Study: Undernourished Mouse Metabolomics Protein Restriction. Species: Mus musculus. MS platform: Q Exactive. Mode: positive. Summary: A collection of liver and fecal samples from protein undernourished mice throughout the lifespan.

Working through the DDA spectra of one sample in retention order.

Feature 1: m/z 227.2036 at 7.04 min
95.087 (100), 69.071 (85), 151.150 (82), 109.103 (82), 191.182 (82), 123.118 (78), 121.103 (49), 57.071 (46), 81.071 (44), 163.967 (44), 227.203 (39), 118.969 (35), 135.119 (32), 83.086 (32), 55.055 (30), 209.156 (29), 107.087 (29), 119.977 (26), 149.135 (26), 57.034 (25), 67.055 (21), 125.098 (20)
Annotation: Likely formula C14H26O2 ([M+H]+, ion C14H27O2+).
Peaks: 227.203 precursor | 151.150 C11H19+ loss of C3H8O2 | 125.098 C8H13O+ | 123.118 C9H15+ | 121.103 C9H13+ | 109.103 C8H13+ | 107.087 C8H11+ | 95.087 C7H11+ | 83.086 C6H11+ | 81.071 C6H9+ | 69.071 C5H9+ | 67.055 C5H7+ | 57.071 C4H9+ | 57.034 C3H5O+ | 55.055 C4H7+

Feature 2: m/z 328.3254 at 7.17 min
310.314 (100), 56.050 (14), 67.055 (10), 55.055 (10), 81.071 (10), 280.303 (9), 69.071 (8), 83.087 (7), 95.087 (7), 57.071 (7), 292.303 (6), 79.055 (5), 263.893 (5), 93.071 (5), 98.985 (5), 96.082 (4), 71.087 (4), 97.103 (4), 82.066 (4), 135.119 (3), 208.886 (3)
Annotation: Likely formula C20H41NO2 ([M+H]+, ion C20H42NO2+). Likely class: Organooxygen compounds.
Peaks: 310.314 C20H40NO+ loss of H2O | 292.303 C20H38N+ loss of 2 H2O | 280.303 C19H38N+ loss of CH4O2 | 96.082 C6H10N+ | 95.087 C7H11+ | 93.071 C7H9+ | 83.087 C6H11+ | 81.071 C6H9+ | 79.055 C6H7+ | 71.087 C5H11+ | 69.071 C5H9+ | 67.055 C5H7+ | 57.071 C4H9+ | 56.050 C3H6N+ | 55.055 C4H7+

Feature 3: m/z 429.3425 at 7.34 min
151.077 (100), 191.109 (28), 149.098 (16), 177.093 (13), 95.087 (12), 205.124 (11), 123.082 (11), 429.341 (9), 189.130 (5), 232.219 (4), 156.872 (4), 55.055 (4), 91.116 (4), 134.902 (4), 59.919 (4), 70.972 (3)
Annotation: Ion formula C28H45O3+; adduct and structure open. Likely class: Prenol lipids.
Peaks: 429.341 precursor | 205.124 C13H17O2+ | 191.109 C12H15O2+ | 189.130 C13H17O+ | 151.077 C9H11O2+ | 149.098 C10H13O+ | 123.082 C8H11O+ | 95.087 C7H11+ | 55.055 C4H7+
Candidates, with the chance of each: 13'-Carboxy-gamma-tocopherol, Cc1c(O)cc2c(c1C)OC(C)(CCCC(C)CCCC(C)CCCC(C)C(=O)O)CC2 as [M+H-H2O]+, p=14% | CC(C)=CCCC(C)=CCCC(C)=CCCC(C)(O)CCc1cc(O)c(C)c(C)c1O as [M+H]+, p=5% | CC(C)=CCCC(C)=CCCC(C)=CCCC(C)(O)CCc1c(C)c(O)cc(C)c1O as [M+H]+, p=4% | none of these, p=77%

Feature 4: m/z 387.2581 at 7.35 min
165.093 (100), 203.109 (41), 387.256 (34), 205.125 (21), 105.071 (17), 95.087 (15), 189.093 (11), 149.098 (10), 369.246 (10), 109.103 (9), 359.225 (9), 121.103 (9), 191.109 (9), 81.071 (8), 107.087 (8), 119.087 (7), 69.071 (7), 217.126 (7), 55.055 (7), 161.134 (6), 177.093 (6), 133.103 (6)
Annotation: Likely formula C24H34O4 ([M+H]+, ion C24H35O4+). Likely class: Prenol lipids.
Peaks: 387.256 precursor | 369.246 C24H33O3+ loss of H2O | 359.225 C22H31O4+ loss of C2H4 | 203.109 C13H15O2+ | 191.109 C12H15O2+ | 189.093 C12H13O2+ | 177.093 C11H13O2+ | 165.093 C10H13O2+ | 161.134 C12H17+ | 149.098 C10H13O+ | 133.103 C10H13+ | 121.103 C9H13+ | 119.087 C9H11+ | 109.103 C8H13+ | 107.087 C8H11+ | 105.071 C8H9+ | 95.087 C7H11+ | 81.071 C6H9+ | 69.071 C5H9+ | 55.055 C4H7+
Candidates for C24H34O4 [M+H]+, with the chance of each: 9'-Carboxy-alpha-tocotrienol, CC(=CCCC1(C)CCc2c(C)c(O)c(C)c(C)c2O1)CCC=C(C)C(=O)O, p=49% | CC(=CCCC1(C)CCc2cc(O)cc(C)c2O1)CCC=C(C)CCC(=O)O, p=7% | none of these, p=44%

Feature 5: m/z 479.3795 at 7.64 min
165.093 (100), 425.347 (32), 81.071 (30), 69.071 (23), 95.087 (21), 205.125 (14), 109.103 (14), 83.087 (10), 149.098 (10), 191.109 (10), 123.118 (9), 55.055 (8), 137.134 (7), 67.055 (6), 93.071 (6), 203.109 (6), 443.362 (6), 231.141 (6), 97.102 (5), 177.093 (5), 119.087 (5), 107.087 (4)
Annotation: Ion formula C29H51O5+; adduct and structure open. Another ion of the same compound would help confirm this.
Peaks: 425.347 C29H45O2+ loss of 3 H2O | 231.141 C15H19O2+ | 205.125 C13H17O2+ | 203.109 C13H15O2+ | 191.109 C12H15O2+ | 177.093 C11H13O2+ | 165.093 C10H13O2+ | 149.098 C10H13O+ | 137.134 C10H17+ | 123.118 C9H15+ | 119.087 C9H11+ | 109.103 C8H13+ | 107.087 C8H11+ | 97.102 C7H13+ | 95.087 C7H11+ | 93.071 C7H9+ | 83.087 C6H11+ | 81.071 C6H9+ | 69.071 C5H9+ | 67.055 C5H7+ | 55.055 C4H7+

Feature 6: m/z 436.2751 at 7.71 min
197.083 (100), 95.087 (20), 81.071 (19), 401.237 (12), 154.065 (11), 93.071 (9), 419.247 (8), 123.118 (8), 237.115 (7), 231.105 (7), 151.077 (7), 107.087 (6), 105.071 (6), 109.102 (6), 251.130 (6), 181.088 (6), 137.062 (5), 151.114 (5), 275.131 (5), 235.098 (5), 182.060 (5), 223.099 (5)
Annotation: Ion formula C24H38NO6+; adduct and structure open. Likely class: Prenol lipids.
Peaks: 419.247 C24H35O6+ loss of NH3 | 401.237 C24H33O5+ loss of H2O + NH3 | 275.131 C16H19O4+ | 251.130 C14H19O4+ | 235.098 C13H15O4+ | 182.060 C12H8NO+ | 154.065 C11H8N+ | 151.114 C10H15O+ | 151.077 C9H11O2+ | 137.062 C8H9O2+ | 123.118 C9H15+ | 109.102 C8H13+ | 107.087 C8H11+ | 105.071 C8H9+ | 95.087 C7H11+ | 93.071 C7H9+ | 81.071 C6H9+

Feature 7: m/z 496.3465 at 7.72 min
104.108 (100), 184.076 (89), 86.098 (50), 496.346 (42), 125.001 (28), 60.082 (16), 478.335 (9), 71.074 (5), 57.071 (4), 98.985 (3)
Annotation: Ion formula C24H51NO7P+; adduct and structure open. Likely class: Glycerophospholipids.
Peaks: 496.346 precursor | 478.335 C24H49NO6P+ loss of H2O | 125.001 C2H6O4P+ | 104.108 C5H14NO+ | 86.098 C5H12N+ | 60.082 C3H10N+ | 57.071 C4H9+

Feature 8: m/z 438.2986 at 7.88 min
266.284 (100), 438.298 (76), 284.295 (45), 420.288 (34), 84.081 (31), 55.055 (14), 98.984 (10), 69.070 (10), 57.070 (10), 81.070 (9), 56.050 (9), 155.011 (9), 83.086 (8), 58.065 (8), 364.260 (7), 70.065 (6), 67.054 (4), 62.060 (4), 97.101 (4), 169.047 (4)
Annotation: [M+H]+ of C21H44NO6P. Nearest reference: LPE O-16:1; the fit is partial. Compound class: ether lysophosphatidylethanolamine.
Peaks: 438.298 precursor | 364.260 C18H39NO4P+ loss of C3H6O2 | 284.295 C18H38NO+ | 266.284 C18H36N+ | 155.011 C3H8O5P+ | 98.984 H4O4P+ | 97.101 C7H13+ | 84.081 C5H10N+ | 81.070 C6H9+

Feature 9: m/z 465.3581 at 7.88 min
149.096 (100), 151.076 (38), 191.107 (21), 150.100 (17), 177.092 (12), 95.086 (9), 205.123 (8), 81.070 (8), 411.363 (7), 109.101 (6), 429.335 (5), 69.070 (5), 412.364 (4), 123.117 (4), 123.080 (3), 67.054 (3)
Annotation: Likely formula C28H48O5 ([M+H]+, ion C28H49O5+). Likely class: Prenol lipids.
Peaks: 429.335 C28H45O3+ loss of 2 H2O | 205.123 C13H17O2+ | 191.107 C12H15O2+ | 177.092 C11H13O2+ | 151.076 C9H11O2+ | 149.096 C10H13O+ | 109.101 C8H13+ | 95.086 C7H11+ | 81.070 C6H9+ | 69.070 C5H9+
Candidates for C28H48O5 [M+H]+, with the chance of each: Cc1c(O)cc2c(c1C)OC(C)(CCCC(C)CCCC(C)(O)CCC(O)C(C)(C)O)CC2 (in silico), p=13% | Cc1cc(O)c(C)c(CCC(C)(O)CCCC(C)CCCC(C)CCCC(C)C(=O)O)c1O (in silico), p=3% | none of these, p=84%

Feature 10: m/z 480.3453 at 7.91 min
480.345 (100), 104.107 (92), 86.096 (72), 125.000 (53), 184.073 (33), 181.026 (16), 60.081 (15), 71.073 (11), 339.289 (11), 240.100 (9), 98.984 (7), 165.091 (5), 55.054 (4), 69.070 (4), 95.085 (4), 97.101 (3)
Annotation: Ion formula C24H51NO6P+; adduct and structure open. Likely class: Glycerophospholipids.
Peaks: 480.345 precursor | 339.289 C21H39O3+ | 184.073 C5H15NO4P+ | 181.026 C5H10O5P+ | 165.091 C10H13O2+ | 125.000 C2H6O4P+ | 104.107 C5H14NO+ | 98.984 H4O4P+ | 86.096 C5H12N+ | 69.070 C5H9+ | 60.081 C3H10N+ | 55.054 C4H7+

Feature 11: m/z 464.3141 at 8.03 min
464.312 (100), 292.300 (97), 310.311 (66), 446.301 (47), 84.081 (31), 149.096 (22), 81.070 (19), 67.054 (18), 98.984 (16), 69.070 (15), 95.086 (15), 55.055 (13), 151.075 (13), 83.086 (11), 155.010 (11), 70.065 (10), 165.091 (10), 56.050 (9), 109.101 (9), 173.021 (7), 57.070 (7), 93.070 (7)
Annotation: Tentative: LPE O-18:2 (C23H46NO6P, [M+H]+). Belongs to ether lysophosphatidylethanolamine.
Peaks: 464.312 precursor | 446.301 C23H45NO5P+ loss of H2O | 310.311 C20H40NO+ | 292.300 C20H38N+ | 173.021 C3H10O6P+ | 155.010 C3H8O5P+ | 109.101 C8H13+ | 98.984 H4O4P+ | 95.086 C7H11+ | 93.070 C7H9+ | 84.081 C5H10N+ | 83.086 C6H11+ | 81.070 C6H9+ | 70.065 C4H8N+

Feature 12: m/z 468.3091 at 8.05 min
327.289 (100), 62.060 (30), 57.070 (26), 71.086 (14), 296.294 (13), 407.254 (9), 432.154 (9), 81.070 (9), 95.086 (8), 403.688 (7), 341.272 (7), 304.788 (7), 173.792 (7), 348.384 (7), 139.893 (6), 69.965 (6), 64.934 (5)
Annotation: lysophosphatidylethanolamine; LPE 17:0; C22H46NO7P; [M+H]+. Branching and the place of the chain on the backbone are not determined.
Peaks: 407.254 C20H40O6P+ loss of C2H7NO | 341.272 C20H37O4+ | 327.289 C20H39O3+ | 296.294 C19H38NO+ | 95.086 C7H11+ | 81.070 C6H9+ | 71.086 C5H11+ | 62.060 C2H8NO+ | 57.070 C4H9+

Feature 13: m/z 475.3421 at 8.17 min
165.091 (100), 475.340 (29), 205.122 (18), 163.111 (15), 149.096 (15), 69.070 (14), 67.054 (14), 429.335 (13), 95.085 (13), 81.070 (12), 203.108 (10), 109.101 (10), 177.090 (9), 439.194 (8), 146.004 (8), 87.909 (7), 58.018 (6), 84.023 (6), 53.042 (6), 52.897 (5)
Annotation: Ion formula C29H47O5+; adduct and structure open. Likely class: Prenol lipids.
Peaks: 475.340 precursor | 429.335 C28H45O3+ loss of CH2O2 | 205.122 C13H17O2+ | 203.108 C13H15O2+ | 177.090 C11H13O2+ | 165.091 C10H13O2+ | 163.111 C11H15O+ | 149.096 C10H13O+ | 109.101 C8H13+ | 95.085 C7H11+ | 81.070 C6H9+ | 69.070 C5H9+ | 67.054 C5H7+

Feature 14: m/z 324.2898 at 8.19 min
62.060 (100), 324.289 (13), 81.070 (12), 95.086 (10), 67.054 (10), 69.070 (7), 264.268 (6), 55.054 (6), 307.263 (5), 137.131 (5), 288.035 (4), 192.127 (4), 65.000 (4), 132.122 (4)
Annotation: Lipid: NAE 18:2 (C20H37NO2, [M+H]+).
Peaks: 324.289 precursor | 307.263 C20H35O2+ loss of NH3 | 264.268 C18H34N+ loss of C2H4O2 | 137.131 C10H17+ | 95.086 C7H11+ | 81.070 C6H9+ | 69.070 C5H9+ | 67.054 C5H7+ | 62.060 C2H8NO+ | 55.054 C4H7+

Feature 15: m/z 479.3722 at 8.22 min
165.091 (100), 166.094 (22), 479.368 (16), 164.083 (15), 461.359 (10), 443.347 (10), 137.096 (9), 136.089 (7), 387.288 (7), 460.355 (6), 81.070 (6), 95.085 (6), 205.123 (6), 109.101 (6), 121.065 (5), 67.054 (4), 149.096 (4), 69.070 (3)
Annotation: Likely formula C29H50O5 ([M+H]+, ion C29H51O5+). Likely class: Prenol lipids.
Peaks: 479.368 precursor | 461.359 C29H49O4+ loss of H2O | 205.123 C13H17O2+ | 165.091 C10H13O2+ | 137.096 C9H13O+ | 121.065 C8H9O+ | 109.101 C8H13+ | 95.085 C7H11+ | 81.070 C6H9+ | 67.054 C5H7+
Candidates for C29H50O5 [M+H]+, with the chance of each: Cc1c(C)c2c(c(C)c1O)CCC(C)(CCCC(C)CCCC(C)(O)CCC(O)C(C)(C)O)O2, p=30% | Cc1c(C)c2c(c(C)c1O)CCC(C)(CCCC(CO)CCCC(CO)CCCC(C)CO)O2, p=13% | CCC(O)C(O)CCC(C)(O)CCCC(C)CCCC1(C)CCc2c(C)c(O)c(C)c(C)c2O1, p=7% | none of these, p=50%

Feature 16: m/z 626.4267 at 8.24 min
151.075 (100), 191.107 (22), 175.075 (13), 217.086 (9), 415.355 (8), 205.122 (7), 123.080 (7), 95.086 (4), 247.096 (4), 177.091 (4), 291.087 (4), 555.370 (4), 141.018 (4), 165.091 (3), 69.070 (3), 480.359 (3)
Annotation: Likely formula C34H56O9 ([M+NH4]+, ion C34H60NO9+). Likely class: Prenol lipids.
Peaks: 555.370 C34H51O6+ loss of H9NO3 | 415.355 C28H47O2+ | 291.087 C15H15O6+ | 247.096 C14H15O4+ | 217.086 C13H13O3+ | 205.122 C13H17O2+ | 191.107 C12H15O2+ | 177.091 C11H13O2+ | 175.075 C11H11O2+ | 151.075 C9H11O2+ | 141.018 C6H5O4+ | 123.080 C8H11O+ | 95.086 C7H11+

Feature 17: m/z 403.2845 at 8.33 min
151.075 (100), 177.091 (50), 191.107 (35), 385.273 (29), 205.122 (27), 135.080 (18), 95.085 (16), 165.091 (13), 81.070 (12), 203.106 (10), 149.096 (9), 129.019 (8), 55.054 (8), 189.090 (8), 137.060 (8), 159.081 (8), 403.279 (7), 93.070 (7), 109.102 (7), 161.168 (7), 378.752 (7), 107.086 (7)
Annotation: Ion formula C25H39O4+; adduct and structure open. Likely class: Prenol lipids.
Peaks: 385.273 C25H37O3+ loss of H2O | 205.122 C13H17O2+ | 203.106 C13H15O2+ | 191.107 C12H15O2+ | 189.090 C12H13O2+ | 177.091 C11H13O2+ | 165.091 C10H13O2+ | 159.081 C11H11O+ | 151.075 C9H11O2+ | 149.096 C10H13O+ | 137.060 C8H9O2+ | 135.080 C9H11O+ | 129.019 C5H5O4+ | 109.102 C8H13+ | 107.086 C8H11+ | 95.085 C7H11+ | 93.070 C7H9+ | 81.070 C6H9+ | 55.054 C4H7+

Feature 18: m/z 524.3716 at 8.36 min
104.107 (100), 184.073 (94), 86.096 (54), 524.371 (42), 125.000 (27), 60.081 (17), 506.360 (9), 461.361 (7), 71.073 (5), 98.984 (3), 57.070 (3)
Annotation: Lipid: LPC 18:0 (C26H54NO7P, [M+H]+).
Peaks: 524.371 precursor | 506.360 C26H53NO6P+ loss of H2O | 184.073 C5H15NO4P+ | 125.000 C2H6O4P+ | 104.107 C5H14NO+ | 86.096 C5H12N+ | 60.081 C3H10N+

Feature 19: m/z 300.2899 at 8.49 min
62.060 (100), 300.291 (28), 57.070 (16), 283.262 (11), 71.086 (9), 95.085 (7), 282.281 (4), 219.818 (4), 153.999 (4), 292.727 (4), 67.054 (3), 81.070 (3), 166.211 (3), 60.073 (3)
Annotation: C18H37NO2, seen as [M+H]+. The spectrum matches Palmitoylethanolamide, CCCCCCCCCCCCCCCC(=O)NCCO (MSI level 2). Shorthand NAE 16:0. Branching and double-bond position are not determined by this spectrum. Class: Carboximidic acids and derivatives.
Peaks: 300.291 precursor | 283.262 C18H35O2+ loss of NH3 | 282.281 C18H36NO+ loss of H2O | 95.085 C7H11+ | 81.070 C6H9+ | 71.086 C5H11+ | 67.054 C5H7+ | 62.060 C2H8NO+ | 57.070 C4H9+

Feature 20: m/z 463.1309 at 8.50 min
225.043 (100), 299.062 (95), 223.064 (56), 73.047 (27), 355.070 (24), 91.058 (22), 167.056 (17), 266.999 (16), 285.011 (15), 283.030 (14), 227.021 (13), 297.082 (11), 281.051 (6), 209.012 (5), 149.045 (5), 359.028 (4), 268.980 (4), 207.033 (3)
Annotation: Ion formula C23H22F3N2O3S+; adduct and structure open.
Peaks: 91.058 C4H11S+ | 73.047 C4H6F+
